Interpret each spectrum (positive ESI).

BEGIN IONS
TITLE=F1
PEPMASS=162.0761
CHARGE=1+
73.0290 100 C3H5O2+ (C3H7NO2 lost)
116.0708 36 C5H10NO2+ (CH2O2 lost)
70.0657 11 C4H8N+ (C2H4O4 lost)
162.0759 5 C6H12NO4+ (precursor)
END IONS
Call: The ion is C6H12NO4+. Confidence 0.99. Retention time: 12.1 min.

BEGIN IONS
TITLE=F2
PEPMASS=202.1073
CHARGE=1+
73.0290 100 C3H5O2+ (C6H11NO2 lost)
130.0864 50 C6H12NO2+ (C3H4O2 lost)
202.1074 50 C9H16NO4+ (precursor)
161.0821 6 C7H13O4+ (C2H3N lost)
84.0812 3
END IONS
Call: The ion is C9H16NO4+. Likely class: Carboxylic acids and derivatives. Confidence 0.99. Retention time: 12.1 min.

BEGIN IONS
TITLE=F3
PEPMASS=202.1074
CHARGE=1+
73.0290 100 C3H5O2+ (C6H11NO2 lost)
202.1075 46 C9H16NO4+ (precursor)
130.0864 46 C6H12NO2+ (C3H4O2 lost)
161.0821 4
84.0814 3
END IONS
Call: The ion is C9H16NO4+. Likely class: Carboxylic acids and derivatives. Confidence 0.99. Retention time: 11.9 min.

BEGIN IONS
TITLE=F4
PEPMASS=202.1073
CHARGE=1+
73.0290 100 C3H5O2+ (C6H11NO2 lost)
202.1075 48 C9H16NO4+ (precursor)
130.0863 47 C6H12NO2+ (C3H4O2 lost)
161.0822 12 C7H13O4+ (C2H3N lost)
END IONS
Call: The ion is C9H16NO4+. Likely class: Carboxylic acids and derivatives. Confidence 0.99. Retention time: 12.0 min.

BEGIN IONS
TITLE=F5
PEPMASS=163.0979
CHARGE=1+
122.0716 100 C6H8N3+ (C2H3N lost)
163.0979 81 C8H11N4+ (precursor)
54.0345 69 C3H4N+ (C5H7N3 lost)
81.0452 68 C4H5N2+ (C4H6N2 lost)
136.0869 49 C7H10N3+ (HCN lost)
73.0290 40
74.0323 40
117.0743 23
95.0608 17 C5H7N2+ (C3H4N2 lost)
123.0794 12 C6H9N3+•
82.0530 7
116.0710 7
71.0691 6
140.0810 6
66.9821 5
92.0220 5
END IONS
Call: The ion is C8H11N4+. Confidence 1.00. Retention time: 11.9 min.

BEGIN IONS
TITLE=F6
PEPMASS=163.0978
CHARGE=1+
122.0715 100 C6H8N3+ (C2H3N lost)
163.0978 88 C8H11N4+ (precursor)
54.0345 73 C3H4N+ (C5H7N3 lost)
81.0453 62 C4H5N2+ (C4H6N2 lost)
73.0290 43
136.0868 41 C7H10N3+ (HCN lost)
74.0325 34
117.0745 29
95.0606 13 C5H7N2+ (C3H4N2 lost)
123.0797 9
70.0657 6 C4H8N+ (C4H3N3 lost)
85.9911 5
65.9208 5
END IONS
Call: The ion is C8H11N4+. Confidence 0.99. Retention time: 12.1 min.

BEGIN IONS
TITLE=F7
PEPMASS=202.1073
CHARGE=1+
73.0290 100 C3H5O2+ (C6H11NO2 lost)
202.1073 47 C9H16NO4+ (precursor)
130.0863 47 C6H12NO2+ (C3H4O2 lost)
84.0812 3
END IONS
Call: The ion is C9H16NO4+. Likely class: Carboxylic acids and derivatives. Confidence 0.99. Retention time: 12.2 min.

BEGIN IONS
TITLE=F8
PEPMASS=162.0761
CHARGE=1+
73.0290 100 C3H5O2+ (C3H7NO2 lost)
116.0709 36 C5H10NO2+ (CH2O2 lost)
70.0657 10 C4H8N+ (C2H4O4 lost)
162.0750 4 C6H12NO4+ (precursor)
121.0639 4
END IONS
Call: The ion is C6H12NO4+. Confidence 0.99. Retention time: 11.8 min.

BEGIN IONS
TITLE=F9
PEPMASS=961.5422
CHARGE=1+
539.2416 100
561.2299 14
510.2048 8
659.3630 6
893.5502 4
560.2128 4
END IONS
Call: No confident match or formula. Retention time: 12.1 min.

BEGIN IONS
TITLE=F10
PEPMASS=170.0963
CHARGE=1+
170.0965 100 C12H12N+ (precursor)
93.0578 13 C6H7N+•
92.0500 12 C6H6N+ (C6H6 lost)
114.1279 5
153.0698 1 C12H9+ (NH3 lost)
END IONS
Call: The ion is C12H12N+. Likely class: Benzene and substituted derivatives. Confidence 1.00. Retention time: 12.1 min.

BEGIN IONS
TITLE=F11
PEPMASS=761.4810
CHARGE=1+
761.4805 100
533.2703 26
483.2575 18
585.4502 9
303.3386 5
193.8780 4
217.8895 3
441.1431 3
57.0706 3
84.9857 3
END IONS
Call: Unassigned. Retention time: 11.9 min.

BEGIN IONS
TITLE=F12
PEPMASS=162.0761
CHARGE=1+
73.0290 100 C3H5O2+ (C3H7NO2 lost)
116.0709 35 C5H10NO2+ (CH2O2 lost)
70.0658 11 C4H8N+ (C2H4O4 lost)
162.0762 5 C6H12NO4+ (precursor)
END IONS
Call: The ion is C6H12NO4+. Confidence 0.99. Retention time: 12.0 min.

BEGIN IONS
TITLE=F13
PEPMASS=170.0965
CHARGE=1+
170.0965 100 C12H12N+ (precursor)
92.0500 12 C6H6N+ (C6H6 lost)
93.0577 11 C6H7N+•
114.1277 4
153.0702 1 C12H9+ (NH3 lost)
144.1136 1
END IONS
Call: The ion is C12H12N+. Likely class: Benzene and substituted derivatives. Confidence 1.00. Retention time: 12.2 min.

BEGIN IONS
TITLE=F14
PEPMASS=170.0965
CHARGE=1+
170.0965 100 C12H12N+ (precursor)
92.0500 12 C6H6N+ (C6H6 lost)
93.0577 11 C6H7N+•
114.1280 4
153.0705 1 C12H9+ (NH3 lost)
115.0785 1
115.9217 1
END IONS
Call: The ion is C12H12N+. Likely class: Benzene and substituted derivatives. Confidence 1.00. Retention time: 12.3 min.

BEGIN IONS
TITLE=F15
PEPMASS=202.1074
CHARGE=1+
73.0290 100 C3H5O2+ (C6H11NO2 lost)
202.1075 47 C9H16NO4+ (precursor)
130.0864 46 C6H12NO2+ (C3H4O2 lost)
161.0822 6 C7H13O4+ (C2H3N lost)
84.0812 3
END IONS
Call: The ion is C9H16NO4+. Likely class: Carboxylic acids and derivatives. Confidence 0.99. Retention time: 11.8 min.

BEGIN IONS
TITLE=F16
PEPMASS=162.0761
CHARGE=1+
73.0290 100 C3H5O2+ (C3H7NO2 lost)
116.0709 36 C5H10NO2+ (CH2O2 lost)
70.0658 11 C4H8N+ (C2H4O4 lost)
162.0759 5 C6H12NO4+ (precursor)
END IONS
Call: The ion is C6H12NO4+. Confidence 0.99. Retention time: 12.2 min.

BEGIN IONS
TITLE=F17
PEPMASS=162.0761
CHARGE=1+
73.0290 100 C3H5O2+ (C3H7NO2 lost)
116.0708 33 C5H10NO2+ (CH2O2 lost)
70.0657 11 C4H8N+ (C2H4O4 lost)
162.0761 5 C6H12NO4+ (precursor)
END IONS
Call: The ion is C6H12NO4+. Confidence 0.99. Retention time: 12.3 min.

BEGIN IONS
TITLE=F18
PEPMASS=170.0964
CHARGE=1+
170.0965 100 C12H12N+ (precursor)
92.0500 14 C6H6N+ (C6H6 lost)
93.0578 13 C6H7N+•
114.1278 7
114.0549 1
153.0699 1 C12H9+ (NH3 lost)
68.9529 1
82.9501 1
143.8279 1
94.9712 1
END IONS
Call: The ion is C12H12N+. Likely class: Benzene and substituted derivatives. Confidence 1.00. Retention time: 12.0 min.

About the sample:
Sample origin: Alaria esculenta
Mass spectrometer: Q Exactive HF
Preparation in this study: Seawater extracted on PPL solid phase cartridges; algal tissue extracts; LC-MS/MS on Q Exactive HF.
Run details: setting: kelp forest site 2; material: algal tissue extract
Project: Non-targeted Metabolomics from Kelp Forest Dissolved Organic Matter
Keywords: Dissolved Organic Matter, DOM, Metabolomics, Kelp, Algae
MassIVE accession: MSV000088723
